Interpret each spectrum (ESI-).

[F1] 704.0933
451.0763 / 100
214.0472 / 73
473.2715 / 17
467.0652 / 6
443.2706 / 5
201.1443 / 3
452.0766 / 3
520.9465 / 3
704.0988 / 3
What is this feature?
The ion is best explained as C24H28F2NO19S-. RT = 6.4 min.
Annotated peaks: 704.0988 C24H28F2NO19S- precursor; 214.0472 C13H6F2N-

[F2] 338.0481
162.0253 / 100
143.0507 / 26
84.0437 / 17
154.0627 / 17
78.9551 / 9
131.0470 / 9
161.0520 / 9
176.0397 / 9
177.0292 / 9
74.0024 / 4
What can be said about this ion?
C10H16N3O6S2-; most likely C10H17N3O6S2 as [M-H]-. No structure assigned. RT = 6.5 min.
Annotated peaks: 177.0292 C8H5N2O3-; 131.0470 C4H7N2O3-; 84.0437 C4H6NO-
Candidates for C10H17N3O6S2 [M-H]-, with the chance of each: CC(=O)NC(CSSCC(N)C(=O)NCC(=O)O)C(=O)O (in silico), p=22%; something else, p=78%

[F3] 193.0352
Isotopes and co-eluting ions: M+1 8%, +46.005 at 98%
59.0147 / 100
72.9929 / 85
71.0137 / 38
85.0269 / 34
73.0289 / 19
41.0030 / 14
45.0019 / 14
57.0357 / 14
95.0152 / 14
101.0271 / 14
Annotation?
Ion formula C6H9O7-; adduct and structure open. RT = 6.5 min.
Annotated peaks: 73.0289 C3H5O2-; 72.9929 C2HO3-; 71.0137 C3H3O2-; 59.0147 C2H3O2-; 57.0357 C3H5O-; 41.0030 C2HO-

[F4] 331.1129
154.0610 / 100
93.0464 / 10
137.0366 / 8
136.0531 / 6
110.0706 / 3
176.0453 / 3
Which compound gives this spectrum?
C6H9N3O2, seen as [2M+Na-2H]-. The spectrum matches histidine, NC(Cc1cnc[nH]1)C(=O)O (MSI level 2). A positional isomer or stereoisomer could give the same spectrum. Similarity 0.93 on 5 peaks. RT = 6.5 min.
Annotated peaks: 176.0453 C8H6N3O2-; 154.0610 C6H8N3O2-; 93.0464 C5H5N2-

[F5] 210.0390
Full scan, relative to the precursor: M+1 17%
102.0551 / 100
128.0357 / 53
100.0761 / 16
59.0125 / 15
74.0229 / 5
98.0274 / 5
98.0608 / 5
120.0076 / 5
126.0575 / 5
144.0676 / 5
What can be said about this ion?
C7H9NNaO5-; most likely C7H11NO5 as [M+Na-2H]-. No structure assigned. This ion alone may not settle the call. RT = 6.6 min.
Annotated peaks: 128.0357 C5H6NO3- loss of C2H3NaO2; 102.0551 C4H8NO2-; 98.0608 C5H8NO-; 59.0125 C2H3O2-

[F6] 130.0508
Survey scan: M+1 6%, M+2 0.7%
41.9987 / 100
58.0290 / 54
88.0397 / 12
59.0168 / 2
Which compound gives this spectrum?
Ion formula C5H8NO3-; adduct and structure open. RT = 6.7 min.
Annotated peaks: 88.0397 C3H6NO2- loss of C2H2O; 58.0290 C2H4NO- loss of C3H4O2; 41.9987 CNO- loss of C4H8O2

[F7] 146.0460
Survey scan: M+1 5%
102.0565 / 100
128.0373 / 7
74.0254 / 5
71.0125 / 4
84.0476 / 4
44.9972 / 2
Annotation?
Ion formula C5H8NO4-; adduct and structure open. RT = 6.7 min.
Annotated peaks: 102.0565 C4H8NO2- loss of CO2; 74.0254 C2H4NO2- loss of C3H4O2

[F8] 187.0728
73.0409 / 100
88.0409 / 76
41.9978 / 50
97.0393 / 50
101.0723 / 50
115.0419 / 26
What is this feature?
C7H11N2O4-; most likely C7H12N2O4 as [M-H]-. No structure assigned. Class: Carboxylic acids and derivatives. RT = 6.7 min.
Annotated peaks: 101.0723 C4H9N2O- loss of C3H2O3; 97.0393 C4H5N2O- loss of C3H6O3; 88.0409 C3H6NO2- loss of C4H5NO2; 73.0409 C2H5N2O-; 41.9978 CNO-
Candidates for C7H12N2O4 [M-H]-, with the chance of each: 3-[(2-acetamidoacetyl)amino]propanoic acid, CC(=O)NCC(=O)NCCC(=O)O, p=6%; 2-[(2-acetamidoacetyl)amino]propanoic acid, CC(=O)NCC(=O)NC(C)C(=O)O, p=5%; something else, p=89%

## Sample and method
Source: Homo sapiens
Acquired on: ABI Sciex 6600 TripleTOF
This injection: genotype: circLARP2 knockout; material: Cultured cells; strain: PLC/PRF/5 (PLC) hepatocellular carcinoma cell line; chromatography: HILIC; ACQUITY UPLC BEH Amide (100 x 2.1mm,1.7um)
Study: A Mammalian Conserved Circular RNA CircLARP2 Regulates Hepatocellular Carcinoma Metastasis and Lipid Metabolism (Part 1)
